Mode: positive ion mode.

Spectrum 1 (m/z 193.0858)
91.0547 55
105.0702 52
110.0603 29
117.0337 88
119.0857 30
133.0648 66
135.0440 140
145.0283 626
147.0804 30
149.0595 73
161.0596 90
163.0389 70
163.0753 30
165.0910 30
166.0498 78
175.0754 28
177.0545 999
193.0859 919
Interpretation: Composition C11H13O3+; not identified further. (p = 1.00). Retention 2.1 min.
Peak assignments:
- 193.0859: precursor
- 177.0545: C10H9O3+ loss of CH4
- 163.0389: C9H7O3+ loss of C2H6
- 161.0596: C10H9O2+ loss of CH4O
- 149.0595: C9H9O2+ loss of C2H4O
- 145.0283: C9H5O2+ loss of C2H8O
- 135.0440: C8H7O2+ loss of C3H6O
- 133.0648: C9H9O+ loss of C2H4O2
- 117.0337: C8H5O+ loss of C3H8O2
- 105.0702: C8H9+ loss of C3H4O3
- 91.0547: C7H7+ loss of C4H6O3

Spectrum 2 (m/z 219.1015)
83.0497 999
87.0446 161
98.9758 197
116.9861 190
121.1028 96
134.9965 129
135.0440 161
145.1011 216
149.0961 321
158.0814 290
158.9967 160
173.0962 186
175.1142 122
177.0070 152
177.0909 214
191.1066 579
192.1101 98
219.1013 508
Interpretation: Composition C13H15O3+; not identified further. (p = 0.99). Retention 2.1 min.
Peak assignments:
- 219.1013: precursor
- 191.1066: C12H15O2+ loss of CO
- 177.0909: C11H13O2+ loss of C2H2O
- 173.0962: C12H13O+ loss of CH2O2
- 149.0961: C10H13O+ loss of C3H2O2
- 145.1011: C11H13+ loss of C2H2O3
- 135.0440: C8H7O2+ loss of C5H8O
- 87.0446: C4H7O2+ loss of C9H8O
- 83.0497: C5H7O+ loss of C8H8O2

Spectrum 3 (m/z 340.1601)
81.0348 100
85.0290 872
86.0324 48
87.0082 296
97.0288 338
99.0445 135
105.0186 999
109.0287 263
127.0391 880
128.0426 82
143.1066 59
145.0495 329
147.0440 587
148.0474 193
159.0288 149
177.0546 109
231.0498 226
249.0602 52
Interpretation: Likely formula C13H22O9 ([M+NH4]+, ion C13H26NO9+). (p = 0.99). Retention 2.1 min.
Peak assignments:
- 177.0546: C10H9O3+ loss of C3H17NO6
- 159.0288: C6H7O5+ loss of C7H19NO4
- 147.0440: C9H7O2+ loss of C4H19NO7
- 145.0495: C6H9O4+ loss of C7H17NO5
- 143.1066: C8H15O2+ loss of C5H11NO7
- 127.0391: C6H7O3+
- 109.0287: C6H5O2+
- 105.0186: C3H5O4+
- 99.0445: C5H7O2+
- 97.0288: C5H5O2+
- 87.0082: C3H3O3+
- 85.0290: C4H5O2+

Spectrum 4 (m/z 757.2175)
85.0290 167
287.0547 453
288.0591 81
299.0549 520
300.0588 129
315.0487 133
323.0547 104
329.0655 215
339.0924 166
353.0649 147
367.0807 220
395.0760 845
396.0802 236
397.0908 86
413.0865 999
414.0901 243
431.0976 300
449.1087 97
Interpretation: Composition C33H41O20+; not identified further. (p = 1.00). Retention 2.1 min.
Peak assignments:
- 449.1087: C21H21O11+
- 431.0976: C21H19O10+
- 413.0865: C21H17O9+
- 397.0908: C21H17O8+
- 395.0760: C21H15O8+
- 367.0807: C20H15O7+
- 353.0649: C19H13O7+
- 339.0924: C12H19O11+
- 329.0655: C17H13O7+
- 323.0547: C18H11O6+
- 299.0549: C16H11O6+
- 287.0547: C15H11O6+
- 85.0290: C4H5O2+

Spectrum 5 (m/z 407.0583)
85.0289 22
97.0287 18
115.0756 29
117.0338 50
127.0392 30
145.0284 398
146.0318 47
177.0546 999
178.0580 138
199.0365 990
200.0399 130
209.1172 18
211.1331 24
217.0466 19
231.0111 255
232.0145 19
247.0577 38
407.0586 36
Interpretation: Likely formula C16H16O11 ([M+Na]+, ion C16H16NaO11+). (p = 0.99). Retention 2.1 min.
Peak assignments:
- 407.0586: precursor
- 231.0111: C6H8NaO8+ loss of C10H8O3
- 199.0365: C10H8NaO3+
- 177.0546: C10H9O3+
- 145.0284: C9H5O2+
- 117.0338: C8H5O+
Candidates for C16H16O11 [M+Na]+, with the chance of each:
- 2-Feruloylhydroxycitric acid, COc1cc(C=CC(=O)OC(C(=O)O)C(O)(CC(=O)O)C(=O)O)ccc1O, p=0.45
- none of these, p=0.55

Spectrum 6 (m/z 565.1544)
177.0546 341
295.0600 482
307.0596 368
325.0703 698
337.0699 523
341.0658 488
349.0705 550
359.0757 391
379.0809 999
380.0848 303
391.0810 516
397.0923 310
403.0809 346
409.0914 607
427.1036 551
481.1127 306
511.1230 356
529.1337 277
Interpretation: Formula C26H28O14, ion [M+H]+. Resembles Isoschaftoside (O=c1cc(-c2ccc(O)cc2)oc2c(C3OC(CO)C(O)C(O)C3O)c(O)c(C3OCC(O)C(O)C3O)c(O)c12) but not peak for peak; possibly an isomer. (Flavonoids). Retention 2.1 min.
Peak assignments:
- 529.1337: C26H25O12+ loss of 2 H2O
- 511.1230: C26H23O11+ loss of 3 H2O
- 481.1127: C25H21O10+ loss of CH8O4
- 427.1036: C22H19O9+ loss of C4H10O5
- 403.0809: C23H15O7+ loss of C3H14O7
- 397.0923: C21H17O8+ loss of C5H12O6
- 337.0699: C19H13O6+
- 325.0703: C18H13O6+
- 307.0596: C18H11O5+
- 295.0600: C17H11O5+

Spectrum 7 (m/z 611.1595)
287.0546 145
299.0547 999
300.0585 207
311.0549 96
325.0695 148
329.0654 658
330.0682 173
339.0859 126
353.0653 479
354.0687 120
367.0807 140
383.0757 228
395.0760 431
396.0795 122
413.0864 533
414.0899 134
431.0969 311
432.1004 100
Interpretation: Composition C27H31O16+; not identified further. Class: Flavonoids. (p = 1.00). Retention 2.1 min.
Peak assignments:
- 431.0969: C21H19O10+ loss of C6H12O6
- 413.0864: C21H17O9+ loss of C6H14O7
- 383.0757: C20H15O8+
- 367.0807: C20H15O7+
- 353.0653: C19H13O7+
- 339.0859: C19H15O6+
- 329.0654: C17H13O7+
- 311.0549: C17H11O6+
- 299.0547: C16H11O6+
- 287.0546: C15H11O6+

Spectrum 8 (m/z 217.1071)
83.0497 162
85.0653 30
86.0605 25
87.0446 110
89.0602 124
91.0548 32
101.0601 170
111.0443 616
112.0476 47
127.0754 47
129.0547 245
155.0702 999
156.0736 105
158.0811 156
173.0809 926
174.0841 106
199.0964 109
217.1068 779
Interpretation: Composition C10H17O5+; not identified further. (p = 0.99). Retention 2.2 min.
Peak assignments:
- 217.1068: precursor
- 199.0964: C10H15O4+ loss of H2O
- 173.0809: C8H13O4+ loss of C2H4O
- 155.0702: C8H11O3+ loss of C2H6O2
- 129.0547: C6H9O3+ loss of C4H8O2
- 127.0754: C7H11O2+ loss of C3H6O3
- 111.0443: C6H7O2+ loss of C4H10O3
- 101.0601: C5H9O2+ loss of C5H8O3
- 89.0602: C4H9O2+ loss of C6H8O3
- 87.0446: C4H7O2+ loss of C6H10O3
- 83.0497: C5H7O+ loss of C5H10O4

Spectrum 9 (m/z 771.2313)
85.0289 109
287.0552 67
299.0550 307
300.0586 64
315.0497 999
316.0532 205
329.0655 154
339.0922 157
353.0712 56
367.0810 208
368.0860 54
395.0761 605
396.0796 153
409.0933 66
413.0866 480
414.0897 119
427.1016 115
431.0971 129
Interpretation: Likely formula C34H42O20 ([M+H]+, ion C34H43O20+). Class: Flavonoids. (p = 0.97). Retention 2.3 min.
Peak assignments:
- 431.0971: C21H19O10+
- 427.1016: C22H19O9+
- 413.0866: C21H17O9+
- 409.0933: C22H17O8+
- 395.0761: C21H15O8+
- 367.0810: C20H15O7+
- 353.0712: C12H17O12+
- 339.0922: C12H19O11+
- 329.0655: C17H13O7+
- 315.0497: C16H11O7+
- 299.0550: C16H11O6+
- 287.0552: C15H11O6+
- 85.0289: C4H5O2+

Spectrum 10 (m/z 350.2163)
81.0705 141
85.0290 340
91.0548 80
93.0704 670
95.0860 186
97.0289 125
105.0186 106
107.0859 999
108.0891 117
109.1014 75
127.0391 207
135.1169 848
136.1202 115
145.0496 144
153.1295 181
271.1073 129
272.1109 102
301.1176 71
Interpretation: Likely formula C16H28O7 ([M+NH4]+, ion C16H32NO7+). Class: Prenol lipids. (p = 0.96). Retention 2.3 min.
Peak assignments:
- 145.0496: C6H9O4+
- 135.1169: C10H15+
- 127.0391: C6H7O3+
- 109.1014: C8H13+
- 107.0859: C8H11+
- 105.0186: C3H5O4+
- 97.0289: C5H5O2+
- 95.0860: C7H11+
- 93.0704: C7H9+
- 91.0548: C7H7+
- 85.0290: C4H5O2+
- 81.0705: C6H9+
Candidates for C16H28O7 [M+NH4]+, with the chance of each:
- CC(C)C1(OC2OC(CO)C(O)C(O)C2O)CC=C(CO)CC1, p=0.05
- CC(C)=CCC(O)C(C)=CCOC1OC(CO)C(O)C(O)C1O, p=0.05
- none of these, p=0.90

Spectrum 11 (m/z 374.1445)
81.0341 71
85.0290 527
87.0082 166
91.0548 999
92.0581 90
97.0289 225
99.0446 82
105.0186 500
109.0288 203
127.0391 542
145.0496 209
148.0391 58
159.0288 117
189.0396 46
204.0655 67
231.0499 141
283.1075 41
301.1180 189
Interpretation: Composition C16H24NO9+; not identified further. Class: Organooxygen compounds. (p = 1.00). Retention 2.4 min.
Peak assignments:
- 231.0499: C9H11O7+ loss of C7H13NO2
- 204.0655: C11H10NO3+ loss of C5H14O6
- 189.0396: C7H9O6+ loss of C9H15NO3
- 159.0288: C6H7O5+
- 145.0496: C6H9O4+
- 127.0391: C6H7O3+
- 109.0288: C6H5O2+
- 105.0186: C3H5O4+
- 99.0446: C5H7O2+
- 97.0289: C5H5O2+
- 91.0548: C7H7+
- 87.0082: C3H3O3+
- 85.0290: C4H5O2+
- 81.0341: C5H5O+

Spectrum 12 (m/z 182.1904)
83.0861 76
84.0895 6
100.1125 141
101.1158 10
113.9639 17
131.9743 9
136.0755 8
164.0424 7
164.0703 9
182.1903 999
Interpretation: Composition C12H24N+; not identified further. Class: Organonitrogen compounds. (p = 1.00). Retention 2.4 min.
Peak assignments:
- 182.1903: precursor
- 100.1125: C6H14N+ loss of C6H10
- 83.0861: C6H11+ loss of C6H13N

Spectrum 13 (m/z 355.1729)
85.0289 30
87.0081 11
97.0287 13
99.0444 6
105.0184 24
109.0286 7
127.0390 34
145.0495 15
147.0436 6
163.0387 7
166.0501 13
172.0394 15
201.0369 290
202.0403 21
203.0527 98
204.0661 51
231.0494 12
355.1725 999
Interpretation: Likely formula C16H28O7 ([M+Na]+, ion C16H28NaO7+). (p = 0.98). Retention 2.4 min.
Peak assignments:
- 355.1725: precursor
- 203.0527: C6H12NaO6+ loss of C10H16O
- 201.0369: C6H10NaO6+ loss of C10H18O
- 145.0495: C6H9O4+
- 127.0390: C6H7O3+
- 105.0184: C3H5O4+
- 97.0287: C5H5O2+
- 85.0289: C4H5O2+
Candidates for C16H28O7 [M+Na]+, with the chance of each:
- C=CC(C)(CCC=C(C)CO)OC1OC(CO)C(O)C(O)C1O, p=0.06
- C=CC(C)(O)CCC=C(C)COC1OC(CO)C(O)C(O)C1O, p=0.04
- none of these, p=0.90

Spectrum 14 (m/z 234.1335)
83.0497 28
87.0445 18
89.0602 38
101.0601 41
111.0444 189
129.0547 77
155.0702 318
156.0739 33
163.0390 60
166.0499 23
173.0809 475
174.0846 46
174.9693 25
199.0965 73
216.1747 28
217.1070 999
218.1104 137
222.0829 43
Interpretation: Composition C10H20NO5+; not identified further. (p = 1.00). Retention 2.4 min.
Peak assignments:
- 217.1070: C10H17O5+ loss of NH3
- 199.0965: C10H15O4+ loss of H2O + NH3
- 173.0809: C8H13O4+ loss of C2H7NO
- 155.0702: C8H11O3+ loss of C2H9NO2
- 129.0547: C6H9O3+ loss of C4H11NO2
- 111.0444: C6H7O2+ loss of C4H13NO3
- 101.0601: C5H9O2+ loss of C5H11NO3

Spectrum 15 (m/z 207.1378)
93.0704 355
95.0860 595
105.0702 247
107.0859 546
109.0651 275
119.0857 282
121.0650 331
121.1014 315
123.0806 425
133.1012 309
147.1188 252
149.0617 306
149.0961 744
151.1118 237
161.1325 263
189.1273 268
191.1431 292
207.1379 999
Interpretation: Composition C13H19O2+; not identified further. (p = 1.00). Retention 2.4 min.
Peak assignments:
- 207.1379: precursor
- 189.1273: C13H17O+ loss of H2O
- 161.1325: C12H17+ loss of CH2O2
- 151.1118: C10H15O+ loss of C3H4O
- 149.0961: C10H13O+ loss of C3H6O
- 133.1012: C10H13+ loss of C3H6O2
- 123.0806: C8H11O+ loss of C5H8O
- 121.1014: C9H13+ loss of C4H6O2
- 121.0650: C8H9O+ loss of C5H10O
- 119.0857: C9H11+ loss of C4H8O2
- 109.0651: C7H9O+ loss of C6H10O
- 107.0859: C8H11+ loss of C5H8O2
- 105.0702: C8H9+ loss of C5H10O2
- 95.0860: C7H11+ loss of C6H8O2
- 93.0704: C7H9+ loss of C6H10O2

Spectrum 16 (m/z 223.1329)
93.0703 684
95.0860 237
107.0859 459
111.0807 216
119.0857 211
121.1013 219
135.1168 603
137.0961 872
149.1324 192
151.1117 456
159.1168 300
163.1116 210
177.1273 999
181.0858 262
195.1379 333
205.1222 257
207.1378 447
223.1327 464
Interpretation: Level 3: related to the [M+H-H2O]+ ion of 5-(6-Methyl-6-hydroxyheptyl)furan-2(5H)-one, CC(C)(O)CCCCCC1C=CC(=O)O1, with +CO (+27.9949 Da). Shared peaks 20, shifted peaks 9. Ion formula C13H19O3+. The scaffold is a hypothesis. Retention 2.5 min.
Peak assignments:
- 223.1327: precursor
- 205.1222: C13H17O2+ loss of H2O
- 195.1379: C12H19O2+ loss of CO
- 181.0858: C10H13O3+ loss of C3H6
- 177.1273: C12H17O+ loss of CH2O2
- 163.1116: C11H15O+ loss of C2H4O2
- 159.1168: C12H15+ loss of CH2O2 + H2O
- 151.1117: C10H15O+ loss of C3H4O2
- 149.1324: C11H17+ loss of C2H2O3
- 137.0961: C9H13O+ loss of C4H6O2
- 135.1168: C10H15+ loss of C3H4O3
- 121.1013: C9H13+ loss of C4H6O3
- 119.0857: C9H11+ loss of C4H8O3
- 111.0807: C7H11O+ loss of C6H8O2
- 107.0859: C8H11+ loss of C5H8O3
- 95.0860: C7H11+ loss of C6H8O3
- 93.0703: C7H9+ loss of C6H10O3

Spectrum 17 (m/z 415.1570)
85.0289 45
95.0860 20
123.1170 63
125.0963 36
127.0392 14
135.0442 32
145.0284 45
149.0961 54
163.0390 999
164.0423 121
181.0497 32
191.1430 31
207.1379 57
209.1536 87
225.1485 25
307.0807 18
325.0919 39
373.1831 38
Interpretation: Likely formula C19H26O10 ([M+H]+, ion C19H27O10+). Class: Fatty Acyls. (p = 0.97). Retention 2.5 min.
Peak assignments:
- 209.1536: C13H21O2+
- 207.1379: C13H19O2+
- 163.0390: C9H7O3+
- 149.0961: C10H13O+
- 145.0284: C9H5O2+
- 123.1170: C9H15+
- 85.0289: C4H5O2+

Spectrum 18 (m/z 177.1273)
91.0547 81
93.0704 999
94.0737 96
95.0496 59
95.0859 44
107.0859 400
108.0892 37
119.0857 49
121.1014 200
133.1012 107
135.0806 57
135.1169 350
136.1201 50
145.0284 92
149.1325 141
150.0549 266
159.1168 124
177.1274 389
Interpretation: Composition C12H17O+; not identified further. (p = 1.00) Co-elutes with scan 16, which gives this ion as a fragment: possibly formed in the source. Retention 2.5 min.
Peak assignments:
- 177.1274: precursor
- 159.1168: C12H15+ loss of H2O
- 149.1325: C11H17+ loss of CO
- 135.1169: C10H15+ loss of C2H2O
- 135.0806: C9H11O+ loss of C3H6
- 133.1012: C10H13+ loss of C2H4O
- 121.1014: C9H13+ loss of C3H4O
- 119.0857: C9H11+ loss of C3H6O
- 107.0859: C8H11+ loss of C4H6O
- 95.0859: C7H11+ loss of C5H6O
- 95.0496: C6H7O+ loss of C6H10
- 93.0704: C7H9+ loss of C5H8O
- 91.0547: C7H7+ loss of C5H10O

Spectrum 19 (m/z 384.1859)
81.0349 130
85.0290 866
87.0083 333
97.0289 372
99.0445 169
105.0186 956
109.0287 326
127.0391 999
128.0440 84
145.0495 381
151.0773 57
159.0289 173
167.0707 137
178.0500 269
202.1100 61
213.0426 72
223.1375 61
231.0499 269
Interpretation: Composition C15H30NO10+; not identified further. Class: Organooxygen compounds. (p = 1.00). Retention 2.5 min.
Peak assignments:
- 178.0500: C9H8NO3+
- 167.0707: C9H11O3+
- 159.0289: C6H7O5+
- 145.0495: C6H9O4+
- 127.0391: C6H7O3+
- 109.0287: C6H5O2+
- 105.0186: C3H5O4+
- 99.0445: C5H7O2+
- 97.0289: C5H5O2+
- 87.0083: C3H3O3+
- 85.0290: C4H5O2+

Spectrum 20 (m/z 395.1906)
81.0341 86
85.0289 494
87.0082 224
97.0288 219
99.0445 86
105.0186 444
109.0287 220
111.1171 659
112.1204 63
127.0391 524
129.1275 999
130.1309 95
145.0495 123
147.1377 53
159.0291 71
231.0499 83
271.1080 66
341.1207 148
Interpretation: Likely formula C17H30O10 ([M+H]+, ion C17H31O10+). Class: Fatty Acyls. (p = 0.96). Retention 2.5 min.
Peak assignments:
- 159.0291: C6H7O5+
- 147.1377: C8H19O2+
- 145.0495: C6H9O4+
- 129.1275: C8H17O+
- 127.0391: C6H7O3+
- 111.1171: C8H15+
- 109.0287: C6H5O2+
- 105.0186: C3H5O4+
- 99.0445: C5H7O2+
- 97.0288: C5H5O2+
- 87.0082: C3H3O3+
- 85.0289: C4H5O2+
- 81.0341: C5H5O+

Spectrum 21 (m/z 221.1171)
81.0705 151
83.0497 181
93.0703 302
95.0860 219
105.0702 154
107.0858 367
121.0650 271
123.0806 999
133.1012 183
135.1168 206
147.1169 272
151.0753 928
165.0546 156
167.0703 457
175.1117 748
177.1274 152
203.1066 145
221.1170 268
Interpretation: Composition C13H17O3+; not identified further. (p = 1.00). Retention 2.6 min.
Peak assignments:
- 221.1170: precursor
- 203.1066: C13H15O2+ loss of H2O
- 177.1274: C12H17O+ loss of CO2
- 175.1117: C12H15O+ loss of CH2O2
- 167.0703: C9H11O3+ loss of C4H6
- 165.0546: C9H9O3+ loss of C4H8
- 151.0753: C9H11O2+ loss of C4H6O
- 147.1169: C11H15+ loss of C2H2O3
- 135.1168: C10H15+ loss of C3H2O3
- 133.1012: C10H13+ loss of C3H4O3
- 123.0806: C8H11O+ loss of C5H6O2
- 121.0650: C8H9O+ loss of C5H8O2
- 107.0858: C8H11+ loss of C5H6O3
- 105.0702: C8H9+ loss of C5H8O3
- 95.0860: C7H11+ loss of C6H6O3
- 93.0703: C7H9+ loss of C6H8O3
- 83.0497: C5H7O+ loss of C8H10O2
- 81.0705: C6H9+ loss of C7H8O3

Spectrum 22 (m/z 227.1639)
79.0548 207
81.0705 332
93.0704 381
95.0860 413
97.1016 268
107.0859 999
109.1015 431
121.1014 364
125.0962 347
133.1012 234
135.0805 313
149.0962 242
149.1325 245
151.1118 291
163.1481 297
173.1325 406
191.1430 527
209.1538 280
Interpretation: Composition C13H23O3+; not identified further. (p = 1.00). Retention 2.6 min.
Peak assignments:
- 209.1538: C13H21O2+ loss of H2O
- 191.1430: C13H19O+ loss of 2 H2O
- 173.1325: C13H17+ loss of 3 H2O
- 163.1481: C12H19+ loss of CH2O2 + H2O
- 151.1118: C10H15O+ loss of C3H8O2
- 149.1325: C11H17+ loss of C2H6O3
- 149.0962: C10H13O+ loss of C3H10O2
- 133.1012: C10H13+ loss of C3H10O3
- 125.0962: C8H13O+ loss of C5H10O2
- 121.1014: C9H13+ loss of C4H10O3
- 109.1015: C8H13+ loss of C5H10O3
- 107.0859: C8H11+ loss of C5H12O3
- 97.1016: C7H13+ loss of C6H10O3
- 95.0860: C7H11+ loss of C6H12O3
- 93.0704: C7H9+ loss of C6H14O3
- 81.0705: C6H9+ loss of C7H14O3
- 79.0548: C6H7+ loss of C7H16O3

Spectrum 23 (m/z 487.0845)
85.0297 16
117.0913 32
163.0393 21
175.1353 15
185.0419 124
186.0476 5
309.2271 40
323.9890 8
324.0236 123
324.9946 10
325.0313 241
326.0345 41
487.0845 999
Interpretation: Hyperoside, O=c1c(OC2OC(CO)C(O)C(O)C2O)c(-c2ccc(O)c(O)c2)oc2cc(O)cc(O)c12 or a close isomer (C21H20O12, [M+Na]+). Class: Flavonoids. (p = 1.00). Retention 2.6 min.
Peak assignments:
- 487.0845: precursor
- 325.0313: C15H10NaO7+ loss of C6H10O5
- 324.0236: C15H9NaO7+•
- 185.0419: C6H10NaO5+
- 163.0393: C9H7O3+
- 117.0913: C6H13O2+

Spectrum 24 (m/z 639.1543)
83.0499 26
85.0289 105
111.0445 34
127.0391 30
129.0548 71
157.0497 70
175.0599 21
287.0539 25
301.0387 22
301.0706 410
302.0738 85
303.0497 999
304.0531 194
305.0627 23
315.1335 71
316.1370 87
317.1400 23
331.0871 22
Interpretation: Composition C28H31O17+; not identified further. Class: Flavonoids. (p = 1.00). Retention 2.6 min.
Peak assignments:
- 303.0497: C15H11O7+
- 301.0706: C16H13O6+
- 157.0497: C7H9O4+
- 129.0548: C6H9O3+
- 85.0289: C4H5O2+

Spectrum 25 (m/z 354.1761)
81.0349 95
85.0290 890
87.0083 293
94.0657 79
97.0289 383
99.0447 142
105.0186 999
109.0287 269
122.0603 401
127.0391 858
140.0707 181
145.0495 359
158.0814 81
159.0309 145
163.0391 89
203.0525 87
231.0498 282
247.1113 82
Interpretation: Composition C14H28NO9+; not identified further. Class: Fatty Acyls. (p = 1.00). Retention 2.6 min.
Peak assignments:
- 163.0391: C9H7O3+ loss of C5H21NO6
- 159.0309: C9H5NO2+•
- 158.0814: C7H12NO3+ loss of C7H16O6
- 145.0495: C6H9O4+
- 127.0391: C6H7O3+
- 109.0287: C6H5O2+
- 105.0186: C3H5O4+
- 99.0447: C5H7O2+
- 97.0289: C5H5O2+
- 87.0083: C3H3O3+
- 85.0290: C4H5O2+

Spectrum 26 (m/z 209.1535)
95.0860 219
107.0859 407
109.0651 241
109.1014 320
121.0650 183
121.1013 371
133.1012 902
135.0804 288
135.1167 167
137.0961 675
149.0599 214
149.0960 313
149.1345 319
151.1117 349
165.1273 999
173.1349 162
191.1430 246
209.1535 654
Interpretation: Composition C13H21O2+; not identified further. (p = 1.00) Co-elutes with scan 22, which gives this ion as a fragment: possibly formed in the source. Retention 2.6 min.
Peak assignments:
- 209.1535: precursor
- 191.1430: C13H19O+ loss of H2O
- 165.1273: C11H17O+ loss of C2H4O
- 151.1117: C10H15O+ loss of C3H6O
- 149.0960: C10H13O+ loss of C3H8O
- 137.0961: C9H13O+ loss of C4H8O
- 135.1167: C10H15+ loss of C3H6O2
- 135.0804: C9H11O+ loss of C4H10O
- 133.1012: C10H13+ loss of C3H8O2
- 121.1013: C9H13+ loss of C4H8O2
- 121.0650: C8H9O+ loss of C5H12O
- 109.1014: C8H13+ loss of C5H8O2
- 109.0651: C7H9O+ loss of C6H12O
- 107.0859: C8H11+ loss of C5H10O2
- 95.0860: C7H11+ loss of C6H10O2

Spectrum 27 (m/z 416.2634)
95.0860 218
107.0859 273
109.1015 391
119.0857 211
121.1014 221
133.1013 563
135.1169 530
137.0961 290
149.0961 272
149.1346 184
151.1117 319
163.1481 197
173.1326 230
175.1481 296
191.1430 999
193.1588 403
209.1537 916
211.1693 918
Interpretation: Likely formula C21H34O7 ([M+NH4]+, ion C21H38NO7+). (p = 0.96). Retention 2.7 min.
Peak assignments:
- 211.1693: C13H23O2+
- 209.1537: C13H21O2+
- 193.1588: C13H21O+
- 191.1430: C13H19O+
- 175.1481: C13H19+
- 173.1326: C13H17+
- 163.1481: C12H19+
- 151.1117: C10H15O+
- 149.0961: C10H13O+
- 137.0961: C9H13O+
- 135.1169: C10H15+
- 133.1013: C10H13+
- 121.1014: C9H13+
- 119.0857: C9H11+
- 109.1015: C8H13+
- 107.0859: C8H11+
- 95.0860: C7H11+

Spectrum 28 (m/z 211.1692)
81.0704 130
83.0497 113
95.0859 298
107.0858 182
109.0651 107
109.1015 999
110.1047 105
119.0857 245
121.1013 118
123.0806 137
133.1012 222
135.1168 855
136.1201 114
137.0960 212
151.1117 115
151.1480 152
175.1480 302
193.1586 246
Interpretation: Composition C13H23O2+; not identified further. (p = 1.00). Retention 2.7 min.
Peak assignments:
- 193.1586: C13H21O+ loss of H2O
- 175.1480: C13H19+ loss of 2 H2O
- 151.1480: C11H19+ loss of C2H4O2
- 151.1117: C10H15O+ loss of C3H8O
- 137.0960: C9H13O+ loss of C4H10O
- 135.1168: C10H15+ loss of C3H8O2
- 133.1012: C10H13+ loss of C3H10O2
- 123.0806: C8H11O+ loss of C5H12O
- 121.1013: C9H13+ loss of C4H10O2
- 109.1015: C8H13+ loss of C5H10O2
- 109.0651: C7H9O+ loss of C6H14O
- 107.0858: C8H11+ loss of C5H12O2
- 95.0859: C7H11+ loss of C6H12O2
- 83.0497: C5H7O+ loss of C8H16O
- 81.0704: C6H9+ loss of C7H14O2

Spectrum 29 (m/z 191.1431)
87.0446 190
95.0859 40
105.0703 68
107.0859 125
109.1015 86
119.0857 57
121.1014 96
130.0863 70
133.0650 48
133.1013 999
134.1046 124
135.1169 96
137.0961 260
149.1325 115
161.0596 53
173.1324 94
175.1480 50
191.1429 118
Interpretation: Composition C13H19O+; not identified further. (p = 1.00) Co-elutes with scan 27, which gives this ion as a fragment: possibly formed in the source. Retention 2.7 min.
Peak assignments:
- 191.1429: precursor
- 173.1324: C13H17+ loss of H2O
- 149.1325: C11H17+ loss of C2H2O
- 137.0961: C9H13O+ loss of C4H6
- 135.1169: C10H15+ loss of C3H4O
- 133.1013: C10H13+ loss of C3H6O
- 133.0650: C9H9O+ loss of C4H10
- 121.1014: C9H13+ loss of C4H6O
- 119.0857: C9H11+ loss of C4H8O
- 109.1015: C8H13+ loss of C5H6O
- 107.0859: C8H11+ loss of C5H8O
- 105.0703: C8H9+ loss of C5H10O
- 95.0859: C7H11+ loss of C6H8O

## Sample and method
Species: Zea mays
Acquired on: Q-Exactive
This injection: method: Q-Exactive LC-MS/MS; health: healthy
Project: 3D-Maize I
Tags: Maize, Metabolomics, LC-MS/MS
